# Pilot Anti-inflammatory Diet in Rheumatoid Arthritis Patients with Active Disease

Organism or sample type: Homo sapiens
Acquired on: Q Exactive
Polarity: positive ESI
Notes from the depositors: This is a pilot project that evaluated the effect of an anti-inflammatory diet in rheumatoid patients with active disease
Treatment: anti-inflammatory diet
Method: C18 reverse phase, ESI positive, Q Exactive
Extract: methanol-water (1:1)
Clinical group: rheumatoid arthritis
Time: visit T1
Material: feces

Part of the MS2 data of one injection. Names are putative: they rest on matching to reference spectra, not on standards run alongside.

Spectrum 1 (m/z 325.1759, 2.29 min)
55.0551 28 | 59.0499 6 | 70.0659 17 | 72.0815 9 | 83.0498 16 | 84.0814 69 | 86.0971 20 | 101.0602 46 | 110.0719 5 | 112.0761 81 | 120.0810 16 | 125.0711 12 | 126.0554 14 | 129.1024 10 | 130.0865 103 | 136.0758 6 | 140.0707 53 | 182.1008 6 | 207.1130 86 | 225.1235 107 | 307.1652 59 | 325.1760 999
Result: Ion formula probably C16H25N2O5+. Estimated probability 0.56.
Peak assignments: 325.1760 = C16H25N2O5+ precursor; 307.1652 = C16H23N2O4+ (H2O lost); 225.1235 = C11H17N2O3+; 207.1130 = C11H15N2O2+; 140.0707 = C7H10NO2+; 136.0758 = C8H10NO+; 130.0865 = C6H12NO2+; 129.1024 = C6H13N2O+; 126.0554 = C6H8NO2+; 125.0711 = C6H9N2O+; 120.0810 = C8H10N+; 112.0761 = C6H10NO+; 101.0602 = C5H9O2+; 86.0971 = C5H12N+; 84.0814 = C5H10N+; 83.0498 = C5H7O+; 72.0815 = C4H10N+; 70.0659 = C4H8N+; 59.0499 = C3H7O+; 55.0551 = C4H7+

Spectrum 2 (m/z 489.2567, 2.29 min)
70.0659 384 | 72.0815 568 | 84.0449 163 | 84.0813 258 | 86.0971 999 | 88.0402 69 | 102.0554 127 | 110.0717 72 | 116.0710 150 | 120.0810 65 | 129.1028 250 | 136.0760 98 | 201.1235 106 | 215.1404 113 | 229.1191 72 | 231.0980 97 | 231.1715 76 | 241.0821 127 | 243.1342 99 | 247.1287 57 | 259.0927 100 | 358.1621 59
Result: Likely formula C21H36N4O9 ([M+H]+, ion C21H37N4O9+). Likely class: Polypeptides. Estimated probability 0.97.
Peak assignments: 358.1621 = C15H24N3O7+; 259.0927 = C10H15N2O6+; 247.1287 = C10H19N2O5+; 243.1342 = C11H19N2O4+; 241.0821 = C10H13N2O5+; 231.1715 = C11H23N2O3+; 231.0980 = C9H15N2O5+; 229.1191 = C10H17N2O4+; 215.1404 = C10H19N2O3+; 201.1235 = C9H17N2O3+; 136.0760 = C8H10NO+; 129.1028 = C6H13N2O+; 120.0810 = C8H10N+; 116.0710 = C5H10NO2+; 110.0717 = C5H8N3+; 102.0554 = C4H8NO2+; 88.0402 = C3H6NO2+; 86.0971 = C5H12N+; 84.0813 = C5H10N+; 84.0449 = C4H6NO+; 72.0815 = C4H10N+; 70.0659 = C4H8N+

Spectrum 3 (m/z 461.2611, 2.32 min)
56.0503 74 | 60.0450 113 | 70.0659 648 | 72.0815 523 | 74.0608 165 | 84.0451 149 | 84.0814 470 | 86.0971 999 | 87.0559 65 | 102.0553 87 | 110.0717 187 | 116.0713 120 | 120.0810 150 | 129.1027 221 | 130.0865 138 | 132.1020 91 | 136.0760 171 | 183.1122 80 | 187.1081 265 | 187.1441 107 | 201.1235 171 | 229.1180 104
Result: Ion formula C20H37N4O8+; adduct and structure open. Estimated probability 0.97.
Peak assignments: 201.1235 = C9H17N2O3+; 187.1441 = C9H19N2O2+; 187.1081 = C8H15N2O3+; 136.0760 = C8H10NO+; 132.1020 = C6H14NO2+; 130.0865 = C6H12NO2+; 129.1027 = C6H13N2O+; 120.0810 = C8H10N+; 116.0713 = C5H10NO2+; 110.0717 = C5H8N3+; 102.0553 = C4H8NO2+; 87.0559 = C3H7N2O+; 86.0971 = C5H12N+; 84.0814 = C5H10N+; 84.0451 = C4H6NO+; 74.0608 = C3H8NO+; 72.0815 = C4H10N+; 70.0659 = C4H8N+; 60.0450 = C2H6NO+; 56.0503 = C3H6N+

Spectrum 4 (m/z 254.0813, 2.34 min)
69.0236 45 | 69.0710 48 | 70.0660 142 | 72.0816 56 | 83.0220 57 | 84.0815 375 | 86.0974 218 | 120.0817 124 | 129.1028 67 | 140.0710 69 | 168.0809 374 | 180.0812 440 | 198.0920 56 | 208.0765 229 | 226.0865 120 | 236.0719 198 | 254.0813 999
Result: Ion formula C15H12NO3+; adduct and structure open. Estimated probability 0.99.
Peak assignments: 254.0813 = C15H12NO3+ precursor; 236.0719 = C15H10NO2+ (H2O lost); 226.0865 = C14H12NO2+ (CO lost); 208.0765 = C14H10NO+ (CH2O2 lost); 198.0920 = C13H12NO+ (C2O2 lost); 180.0812 = C13H10N+ (C2H2O3 lost); 168.0809 = C12H10N+ (C3H2O3 lost)

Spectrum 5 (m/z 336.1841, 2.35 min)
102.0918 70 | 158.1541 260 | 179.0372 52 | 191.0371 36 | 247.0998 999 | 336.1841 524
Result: [M+H]+, C18H26ClN3O, N(CC)(CCO)CCCC(C)Nc1ccnc2cc(Cl)ccc12, Hydroxychloroquine [level 2].
Peak assignments: 336.1841 = C18H27ClN3O+ precursor; 247.0998 = C14H16ClN2+ (C4H11NO lost); 191.0371 = C10H8ClN2+; 179.0372 = C9H8ClN2+; 158.1541 = C9H20NO+; 102.0918 = C5H12NO+

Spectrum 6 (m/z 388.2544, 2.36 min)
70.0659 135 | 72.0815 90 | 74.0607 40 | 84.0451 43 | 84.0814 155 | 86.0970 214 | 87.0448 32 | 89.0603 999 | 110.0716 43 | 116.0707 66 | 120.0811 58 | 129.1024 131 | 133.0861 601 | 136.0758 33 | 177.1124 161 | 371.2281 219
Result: Ion formula C16H38NO9+; adduct and structure open. Estimated probability 0.99.
Peak assignments: 371.2281 = C16H35O9+ (NH3 lost); 177.1124 = C8H17O4+; 133.0861 = C6H13O3+; 89.0603 = C4H9O2+

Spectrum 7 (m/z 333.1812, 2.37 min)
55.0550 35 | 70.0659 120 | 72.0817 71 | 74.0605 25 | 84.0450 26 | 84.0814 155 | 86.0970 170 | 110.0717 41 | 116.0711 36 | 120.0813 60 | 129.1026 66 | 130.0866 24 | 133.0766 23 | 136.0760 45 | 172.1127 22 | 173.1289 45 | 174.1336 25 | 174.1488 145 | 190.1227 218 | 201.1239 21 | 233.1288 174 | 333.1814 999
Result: Ion formula probably C18H25N2O4+. Estimated probability 0.75.
Ranked candidates for C18H24N2O4 [M+H]+: 16% CC(C)C(NC(=O)Cc1ccccc1)C(=O)N1CCCC1C(=O)O; 84% other
Peak assignments: 333.1814 = C18H25N2O4+ precursor; 233.1288 = C13H17N2O2+; 201.1239 = C9H17N2O3+; 190.1227 = C12H16NO+; 174.1488 = C9H20NO2+; 173.1289 = C8H17N2O2+; 172.1127 = C12H14N+; 136.0760 = C8H10NO+; 133.0766 = C8H9N2+; 130.0866 = C6H12NO2+; 129.1026 = C6H13N2O+; 120.0813 = C8H10N+; 116.0711 = C5H10NO2+; 86.0970 = C5H12N+; 84.0814 = C5H10N+; 84.0450 = C4H6NO+; 74.0605 = C3H8NO+; 72.0817 = C4H10N+; 70.0659 = C4H8N+; 55.0550 = C4H7+

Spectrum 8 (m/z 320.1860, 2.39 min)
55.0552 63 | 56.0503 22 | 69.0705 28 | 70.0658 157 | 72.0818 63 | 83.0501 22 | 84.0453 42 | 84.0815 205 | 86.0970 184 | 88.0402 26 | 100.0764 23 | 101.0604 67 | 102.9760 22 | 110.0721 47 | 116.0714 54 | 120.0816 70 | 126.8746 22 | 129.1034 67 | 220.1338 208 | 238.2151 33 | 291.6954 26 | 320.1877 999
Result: Ion formula C18H26NO4+; adduct and structure open. Estimated probability 0.94.
Peak assignments: 320.1877 = C18H26NO4+ precursor; 220.1338 = C13H18NO2+; 120.0816 = C8H10N+; 116.0714 = C5H10NO2+; 101.0604 = C5H9O2+; 100.0764 = C5H10NO+; 88.0402 = C3H6NO2+; 86.0970 = C5H12N+; 84.0815 = C5H10N+; 84.0453 = C4H6NO+; 83.0501 = C5H7O+; 72.0818 = C4H10N+; 70.0658 = C4H8N+; 69.0705 = C5H9+; 56.0503 = C3H6N+; 55.0552 = C4H7+
